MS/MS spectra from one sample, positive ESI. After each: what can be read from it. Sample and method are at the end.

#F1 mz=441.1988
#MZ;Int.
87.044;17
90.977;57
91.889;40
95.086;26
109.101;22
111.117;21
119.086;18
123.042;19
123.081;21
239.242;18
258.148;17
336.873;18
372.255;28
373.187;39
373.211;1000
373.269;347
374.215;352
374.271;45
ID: No annotation. RT 6.5 min.

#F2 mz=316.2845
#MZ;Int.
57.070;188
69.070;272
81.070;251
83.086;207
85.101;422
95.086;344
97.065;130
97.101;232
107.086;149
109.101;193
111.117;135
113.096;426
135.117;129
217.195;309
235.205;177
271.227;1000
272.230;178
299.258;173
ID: The ion is C18H38NO3+. RT 6.6 min.
Peak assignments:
57.070: C4H9+
69.070: C5H9+
81.070: C6H9+
83.086: C6H11+
85.101: C6H13+
95.086: C7H11+
97.065: C6H9O+
97.101: C7H13+
107.086: C8H11+
109.101: C8H13+
111.117: C8H15+
113.096: C7H13O+
135.117: C10H15+
217.195: C16H25+ (loss of C2H13NO3)
235.205: C16H27O+ (loss of C2H11NO2)
271.227: C16H31O3+ (loss of C2H7N)
299.258: C18H35O3+ (loss of NH3)

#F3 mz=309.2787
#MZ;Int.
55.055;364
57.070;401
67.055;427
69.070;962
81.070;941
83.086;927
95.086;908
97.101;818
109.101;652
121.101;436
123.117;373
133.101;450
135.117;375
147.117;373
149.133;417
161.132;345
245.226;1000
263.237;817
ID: Ion C20H37O2+, likely [M+H]+ of C20H36O2; structure open. RT 6.6 min.
Peak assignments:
55.055: C4H7+
57.070: C4H9+
67.055: C5H7+
69.070: C5H9+
81.070: C6H9+
83.086: C6H11+
95.086: C7H11+
97.101: C7H13+
109.101: C8H13+
121.101: C9H13+
123.117: C9H15+
133.101: C10H13+
135.117: C10H15+
147.117: C11H15+
149.133: C11H17+
161.132: C12H17+
245.226: C18H29+ (loss of C2H8O2)
263.237: C18H31O+ (loss of C2H6O)

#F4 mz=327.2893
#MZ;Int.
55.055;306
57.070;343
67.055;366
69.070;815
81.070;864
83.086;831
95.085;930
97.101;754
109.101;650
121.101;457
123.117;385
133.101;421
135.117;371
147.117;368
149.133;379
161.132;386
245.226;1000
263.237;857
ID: The ion is C20H39O3+. RT 6.6 min.
Peak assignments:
55.055: C4H7+
57.070: C4H9+
67.055: C5H7+
69.070: C5H9+
81.070: C6H9+
83.086: C6H11+
95.085: C7H11+
97.101: C7H13+
109.101: C8H13+
121.101: C9H13+
123.117: C9H15+
133.101: C10H13+
135.117: C10H15+
147.117: C11H15+
149.133: C11H17+
161.132: C12H17+
245.226: C18H29+ (loss of C2H10O3)
263.237: C18H31O+ (loss of C2H8O2)

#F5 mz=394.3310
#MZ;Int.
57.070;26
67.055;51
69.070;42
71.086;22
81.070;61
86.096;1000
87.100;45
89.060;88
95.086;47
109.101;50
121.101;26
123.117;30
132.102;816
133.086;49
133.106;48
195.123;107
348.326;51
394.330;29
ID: Lipid FA 18:2 amide of leucine (C24H43NO3, [M+H]+), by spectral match. RT 6.6 min.
Peak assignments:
57.070: C4H9+
67.055: C5H7+
69.070: C5H9+
81.070: C6H9+
86.096: C5H12N+
95.086: C7H11+
109.101: C8H13+
121.101: C9H13+
123.117: C9H15+
132.102: C6H14NO2+
348.326: C23H42NO+ (loss of CH2O2)
394.330: C24H44NO3+ (precursor)

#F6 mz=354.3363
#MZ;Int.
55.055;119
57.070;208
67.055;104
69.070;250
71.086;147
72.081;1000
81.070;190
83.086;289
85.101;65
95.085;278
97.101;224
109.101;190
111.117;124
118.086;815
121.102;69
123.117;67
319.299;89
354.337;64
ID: Best ion formula, uncertain: C22H44NO2+. RT 6.7 min.
Peak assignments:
55.055: C4H7+
57.070: C4H9+
67.055: C5H7+
69.070: C5H9+
71.086: C5H11+
72.081: C4H10N+
81.070: C6H9+
83.086: C6H11+
85.101: C6H13+
95.085: C7H11+
97.101: C7H13+
109.101: C8H13+
111.117: C8H15+
118.086: C5H12NO2+
121.102: C9H13+
123.117: C9H15+
319.299: C22H39O+ (loss of H2O + NH3)
354.337: C22H44NO2+ (precursor)

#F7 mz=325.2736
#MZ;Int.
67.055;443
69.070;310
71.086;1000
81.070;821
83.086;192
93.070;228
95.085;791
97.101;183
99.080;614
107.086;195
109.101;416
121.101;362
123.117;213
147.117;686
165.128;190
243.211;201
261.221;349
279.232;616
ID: The ion is C20H37O3+. Class: Fatty Acyls. RT 6.8 min.
Peak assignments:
67.055: C5H7+
69.070: C5H9+
71.086: C5H11+
81.070: C6H9+
83.086: C6H11+
93.070: C7H9+
95.085: C7H11+
97.101: C7H13+
99.080: C6H11O+
107.086: C8H11+
109.101: C8H13+
121.101: C9H13+
123.117: C9H15+
147.117: C11H15+
165.128: C11H17O+
243.211: C18H27+ (loss of C2H10O3)
261.221: C18H29O+ (loss of C2H8O2)
279.232: C18H31O2+ (loss of C2H6O)

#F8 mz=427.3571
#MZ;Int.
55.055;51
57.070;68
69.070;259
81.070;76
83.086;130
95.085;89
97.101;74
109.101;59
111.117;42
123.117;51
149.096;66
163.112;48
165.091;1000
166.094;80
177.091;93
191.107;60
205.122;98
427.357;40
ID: The ion is C29H47O2+. RT 6.8 min.
Peak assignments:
55.055: C4H7+
57.070: C4H9+
69.070: C5H9+
81.070: C6H9+
83.086: C6H11+
95.085: C7H11+
97.101: C7H13+
109.101: C8H13+
111.117: C8H15+
123.117: C9H15+
149.096: C10H13O+
163.112: C11H15O+
165.091: C10H13O2+
177.091: C11H13O2+
191.107: C12H15O2+
205.122: C13H17O2+
427.357: C29H47O2+ (precursor)

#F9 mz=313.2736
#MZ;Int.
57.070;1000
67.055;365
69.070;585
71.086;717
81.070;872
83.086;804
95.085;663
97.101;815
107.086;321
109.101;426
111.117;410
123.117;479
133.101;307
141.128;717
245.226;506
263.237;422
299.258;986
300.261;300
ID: The ion is C19H37O3+. RT 6.9 min.
Peak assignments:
57.070: C4H9+
67.055: C5H7+
69.070: C5H9+
71.086: C5H11+
81.070: C6H9+
83.086: C6H11+
95.085: C7H11+
97.101: C7H13+
107.086: C8H11+
109.101: C8H13+
111.117: C8H15+
123.117: C9H15+
133.101: C10H13+
141.128: C9H17O+
245.226: C18H29+ (loss of CH8O3)
263.237: C18H31O+ (loss of CH6O2)
299.258: C18H35O3+ (loss of CH2)

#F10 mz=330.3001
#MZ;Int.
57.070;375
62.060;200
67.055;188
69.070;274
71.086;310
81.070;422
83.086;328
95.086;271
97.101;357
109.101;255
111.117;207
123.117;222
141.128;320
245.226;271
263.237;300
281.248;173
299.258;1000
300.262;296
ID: The ion is C19H40NO3+. RT 6.9 min.
Peak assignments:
57.070: C4H9+
67.055: C5H7+
69.070: C5H9+
71.086: C5H11+
81.070: C6H9+
83.086: C6H11+
95.086: C7H11+
97.101: C7H13+
109.101: C8H13+
111.117: C8H15+
123.117: C9H15+
141.128: C9H17O+
245.226: C18H29+ (loss of CH11NO3)
263.237: C18H31O+ (loss of CH9NO2)
281.248: C18H33O2+ (loss of CH7NO)
299.258: C18H35O3+ (loss of CH5N)

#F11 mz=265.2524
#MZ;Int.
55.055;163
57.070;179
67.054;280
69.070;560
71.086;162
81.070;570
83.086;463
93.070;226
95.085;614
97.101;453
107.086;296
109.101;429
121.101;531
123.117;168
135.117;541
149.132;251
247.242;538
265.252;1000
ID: The ion is C18H33O+. RT 7.0 min.
Peak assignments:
55.055: C4H7+
57.070: C4H9+
67.054: C5H7+
69.070: C5H9+
71.086: C5H11+
81.070: C6H9+
83.086: C6H11+
93.070: C7H9+
95.085: C7H11+
97.101: C7H13+
107.086: C8H11+
109.101: C8H13+
121.101: C9H13+
123.117: C9H15+
135.117: C10H15+
149.132: C11H17+
247.242: C18H31+ (loss of H2O)
265.252: C18H33O+ (precursor)

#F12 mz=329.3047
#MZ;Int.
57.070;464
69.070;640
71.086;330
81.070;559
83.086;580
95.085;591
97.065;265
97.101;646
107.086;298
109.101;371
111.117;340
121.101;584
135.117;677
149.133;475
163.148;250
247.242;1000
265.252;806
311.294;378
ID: Ion C20H41O3+, likely [M+H]+ of C20H40O3; structure open. RT 7.0 min.
Chance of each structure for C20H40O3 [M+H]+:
0.06 ethyl 12-hydroxyoctadecanoate, CCCCCCC(O)CCCCCCCCCCC(=O)OCC
0.06 ethyl 10-hydroxyoctadecanoate, CCCCCCCCC(O)CCCCCCCCC(=O)OCC
0.04 ethyl 9-hydroxyoctadecanoate, CCCCCCCCCC(O)CCCCCCCC(=O)OCC
0.03 ethyl 7-hydroxyoctadecanoate, CCCCCCCCCCCC(O)CCCCCC(=O)OCC
0.81 not listed
Peak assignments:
57.070: C4H9+
69.070: C5H9+
71.086: C5H11+
81.070: C6H9+
83.086: C6H11+
95.085: C7H11+
97.065: C6H9O+
97.101: C7H13+
107.086: C8H11+
109.101: C8H13+
111.117: C8H15+
121.101: C9H13+
135.117: C10H15+
149.133: C11H17+
163.148: C12H19+
247.242: C18H31+ (loss of C2H10O3)
265.252: C18H33O+ (loss of C2H8O2)
311.294: C20H39O2+ (loss of H2O)

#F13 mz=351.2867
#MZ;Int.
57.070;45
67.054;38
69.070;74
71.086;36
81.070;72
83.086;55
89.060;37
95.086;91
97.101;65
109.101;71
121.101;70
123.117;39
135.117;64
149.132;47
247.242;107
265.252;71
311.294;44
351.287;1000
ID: Ion C20H40NaO3+, likely [M+Na]+ of C20H40O3; structure open. This ion alone may not settle the call. RT 7.0 min.
Peak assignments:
57.070: C4H9+
67.054: C5H7+
69.070: C5H9+
71.086: C5H11+
81.070: C6H9+
83.086: C6H11+
95.086: C7H11+
97.101: C7H13+
109.101: C8H13+
121.101: C9H13+
123.117: C9H15+
135.117: C10H15+
149.132: C11H17+
247.242: C18H31+
265.252: C18H33O+ (loss of C2H7NaO2)
311.294: C20H39O2+ (loss of HNaO)
351.287: C20H40NaO3+ (precursor)

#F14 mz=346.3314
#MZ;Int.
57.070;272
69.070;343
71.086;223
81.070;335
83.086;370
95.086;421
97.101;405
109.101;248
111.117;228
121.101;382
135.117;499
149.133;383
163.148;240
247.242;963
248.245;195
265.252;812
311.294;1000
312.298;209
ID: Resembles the [M+NH4]+ spectrum of MG 18:1 (m/z 374.3265); the precursor differs by -CO. Formula C20H40O3, [M+NH4]+. The scaffold is a hypothesis. RT 7.0 min.
Peak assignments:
57.070: C4H9+
69.070: C5H9+
71.086: C5H11+
81.070: C6H9+
83.086: C6H11+
95.086: C7H11+
97.101: C7H13+
109.101: C8H13+
111.117: C8H15+
121.101: C9H13+
135.117: C10H15+
149.133: C11H17+
163.148: C12H19+
247.242: C18H31+ (loss of C2H13NO3)
265.252: C18H33O+ (loss of C2H11NO2)
311.294: C20H39O2+ (loss of H2O + NH3)

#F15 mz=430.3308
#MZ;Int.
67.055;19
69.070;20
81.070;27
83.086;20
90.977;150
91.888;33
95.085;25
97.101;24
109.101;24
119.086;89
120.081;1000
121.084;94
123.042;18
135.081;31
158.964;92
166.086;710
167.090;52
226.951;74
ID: Ion C27H44NO3+, likely [M+H]+ of C27H43NO3; structure open. Class: Carboxylic acids and derivatives. RT 7.0 min.
Peak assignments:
119.086: C9H11+
120.081: C8H10N+
166.086: C9H12NO2+

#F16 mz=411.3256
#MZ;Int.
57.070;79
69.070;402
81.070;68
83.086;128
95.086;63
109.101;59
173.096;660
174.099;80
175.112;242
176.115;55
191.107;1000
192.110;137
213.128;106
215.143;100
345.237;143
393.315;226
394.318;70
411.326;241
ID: The ion is C28H43O2+. RT 7.0 min.
Peak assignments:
57.070: C4H9+
69.070: C5H9+
81.070: C6H9+
83.086: C6H11+
95.086: C7H11+
109.101: C8H13+
173.096: C12H13O+
175.112: C12H15O+
191.107: C12H15O2+
213.128: C15H17O+
215.143: C15H19O+
393.315: C28H41O+ (loss of H2O)
411.326: C28H43O2+ (precursor)

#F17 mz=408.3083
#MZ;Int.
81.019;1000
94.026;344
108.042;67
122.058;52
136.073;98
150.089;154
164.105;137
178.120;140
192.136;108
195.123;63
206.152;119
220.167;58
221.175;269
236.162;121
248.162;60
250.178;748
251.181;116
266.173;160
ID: No confident match or formula. RT 7.1 min.

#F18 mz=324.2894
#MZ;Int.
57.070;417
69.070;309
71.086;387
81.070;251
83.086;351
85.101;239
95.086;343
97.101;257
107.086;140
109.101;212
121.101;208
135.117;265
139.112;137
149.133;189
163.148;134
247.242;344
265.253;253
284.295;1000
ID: Level 3: related to FA 18:1 amide, with +C2H2O (+42.0106 Da). Likely C20H37NO2, observed as [M+H]+. The scaffold is a hypothesis. RT 7.1 min.
Peak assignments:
57.070: C4H9+
69.070: C5H9+
71.086: C5H11+
81.070: C6H9+
83.086: C6H11+
85.101: C6H13+
95.086: C7H11+
97.101: C7H13+
107.086: C8H11+
109.101: C8H13+
121.101: C9H13+
135.117: C10H15+
139.112: C9H15O+
149.133: C11H17+
163.148: C12H19+
247.242: C18H31+ (loss of C2H7NO2)
265.253: C18H33O+ (loss of C2H5NO)

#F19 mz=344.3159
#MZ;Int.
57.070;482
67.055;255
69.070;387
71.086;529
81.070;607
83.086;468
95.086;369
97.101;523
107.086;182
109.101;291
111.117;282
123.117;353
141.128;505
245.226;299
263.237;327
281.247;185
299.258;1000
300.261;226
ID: The ion is C20H42NO3+. RT 7.1 min.
Peak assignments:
57.070: C4H9+
67.055: C5H7+
69.070: C5H9+
71.086: C5H11+
81.070: C6H9+
83.086: C6H11+
95.086: C7H11+
97.101: C7H13+
107.086: C8H11+
109.101: C8H13+
111.117: C8H15+
123.117: C9H15+
141.128: C9H17O+
245.226: C18H29+ (loss of C2H13NO3)
263.237: C18H31O+ (loss of C2H11NO2)
281.247: C18H33O2+ (loss of C2H9NO)
299.258: C18H35O3+ (loss of C2H7N)

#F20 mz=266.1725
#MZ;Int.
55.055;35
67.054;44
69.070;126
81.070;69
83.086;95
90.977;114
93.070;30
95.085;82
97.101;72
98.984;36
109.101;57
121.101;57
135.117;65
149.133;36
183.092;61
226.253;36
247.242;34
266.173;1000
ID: The ion is C13H25NNaO3+. This ion alone may not settle the call. RT 7.1 min.
Peak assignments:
55.055: C4H7+
67.054: C5H7+
69.070: C5H9+
81.070: C6H9+
83.086: C6H11+
93.070: C7H9+
95.085: C7H11+
97.101: C7H13+
109.101: C8H13+
121.101: C9H13+
135.117: C10H15+
149.133: C11H17+
266.173: C13H25NNaO3+ (precursor)

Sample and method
Sample origin: Homo sapiens
MS platform: Q Exactive
Study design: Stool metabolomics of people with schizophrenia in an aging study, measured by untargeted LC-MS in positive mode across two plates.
Material: stool
Method: positive mode, Q Exactive
Clinical group: schizophrenia
Study: Schizophrenia and aging study
Accession: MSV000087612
